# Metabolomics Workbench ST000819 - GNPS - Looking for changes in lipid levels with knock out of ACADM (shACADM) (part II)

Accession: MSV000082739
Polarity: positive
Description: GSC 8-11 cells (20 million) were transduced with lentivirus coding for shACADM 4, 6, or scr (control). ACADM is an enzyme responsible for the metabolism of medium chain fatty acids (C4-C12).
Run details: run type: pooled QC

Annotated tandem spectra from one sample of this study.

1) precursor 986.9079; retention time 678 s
    [601.5180,20] C39H69O4+
    [603.5350,1] C39H71O4+
    [629.5480,1]
    [685.6150,1] C45H81O4+
    [687.6276,20] C45H83O4+
    [689.6428,20] C45H85O4+
    [691.6579,1]
    [713.6423,1] C47H85O4+
    [969.8823,4] C63H117O6+ (NH3 lost)
    [986.9092,100] C63H120NO6+ precursor
Identity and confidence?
triacylglycerol; TG 60:3; C63H116O6; [M+NH4]+.

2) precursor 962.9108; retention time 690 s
    [549.4857,1] C35H65O4+
    [577.5187,17] C37H69O4+
    [605.5487,9] C39H73O4+
    [661.6122,9] C43H81O4+
    [663.6279,23] C43H83O4+
    [689.6442,19] C45H85O4+
    [691.6580,1]
    [717.6771,1]
    [962.9098,100] C61H120NO6+ precursor
Annotation?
Level 3: TG 58:1 | C61H116O6 | [M+NH4]+.

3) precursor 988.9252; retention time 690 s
    [575.5027,3] C37H67O4+
    [603.5342,22] C39H71O4+
    [631.5645,2] C41H75O4+
    [659.5956,1] C43H79O4+
    [687.6266,8] C45H83O4+
    [689.6431,30] C45H85O4+
    [691.6582,9] C45H87O4+
    [715.6600,4] C47H87O4+
    [971.9031,1] C63H119O6+ (NH3 lost)
    [988.9244,100] C63H122NO6+ precursor
Annotation?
[M+NH4]+ of TG 60:2, C63H118O6 (rule-based lipid annotation).

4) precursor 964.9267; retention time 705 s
    [551.5027,6] C35H67O4+
    [579.5345,15] C37H71O4+
    [607.5656,6] C39H75O4+
    [635.5958,2] C41H79O4+
    [663.6281,22] C43H83O4+
    [691.6595,27] C45H87O4+
    [964.9269,100] C61H122NO6+ precursor
Which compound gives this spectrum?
triacylglycerol; TG 58:0; C61H118O6; [M+NH4]+.

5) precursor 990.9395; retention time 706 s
    [577.5163,10] C37H69O4+
    [605.5488,14] C39H73O4+
    [633.5818,3] C41H77O4+
    [661.6115,2] C43H81O4+
    [689.6422,14] C45H85O4+
    [691.6588,21] C45H87O4+
    [717.6744,11] C47H89O4+
    [990.9409,100] C63H124NO6+ precursor
Which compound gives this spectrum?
triacylglycerol; TG 60:1; C63H120O6; [M+NH4]+.

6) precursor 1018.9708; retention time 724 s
    [577.5193,2] C37H69O4+
    [605.5486,7] C39H73O4+
    [633.5804,4] C41H77O4+
    [661.6107,17] C43H81O4+
    [689.6434,4] C45H85O4+
    [717.6749,8] C47H89O4+
    [719.6891,18] C47H91O4+
    [745.7054,4] C49H93O4+
    [1018.9714,100] C65H128NO6+ precursor
Best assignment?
Lipid: TG 62:1 (C65H124O6, [M+NH4]+).

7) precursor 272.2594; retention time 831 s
    [88.1135,15]
    [121.1016,7] C9H13+
    [135.1165,7] C10H15+
    [149.1325,7] C11H17+
    [219.2102,32] C16H27+ (2 H2O + NH3 lost)
    [237.1850,6]
    [237.2208,42] C16H29O+ (H2O + NH3 lost)
    [254.2130,6]
    [255.2320,100] C16H31O2+ (NH3 lost)
    [272.2576,20] C16H34NO2+ precursor
Which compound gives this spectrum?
Ion formula C16H34NO2+; adduct and structure open. Estimated probability 1.00.

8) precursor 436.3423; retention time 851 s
    [88.1131,21]
    [149.0233,34] C8H5O3+
    [167.0326,8]
    [305.1595,10]
    [349.2147,13]
    [391.2823,30] C24H39O4+ (C2H7N lost)
    [401.2215,10]
    [419.3147,56] C26H43O4+ (NH3 lost)
    [419.3601,7]
    [436.3418,100] C26H46NO4+ precursor
Annotation?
Ion formula C26H46NO4+; adduct and structure open. Estimated probability 0.98.
Ranked candidates for C26H42O4 [M+NH4]+: Diisononyl phthalate, CC(C)CCCCCCOC(=O)c1ccccc1C(=O)OCCCCCCC(C)C (0.38); Dinonyl phthalate, CCCCCCCCCOC(=O)c1ccccc1C(=O)OCCCCCCCCC (0.06); Octyl decyl phthalate, CCCCCCCCCCOC(=O)c1ccccc1C(=O)OCCCCCCCC (0.04); none of these (0.52)
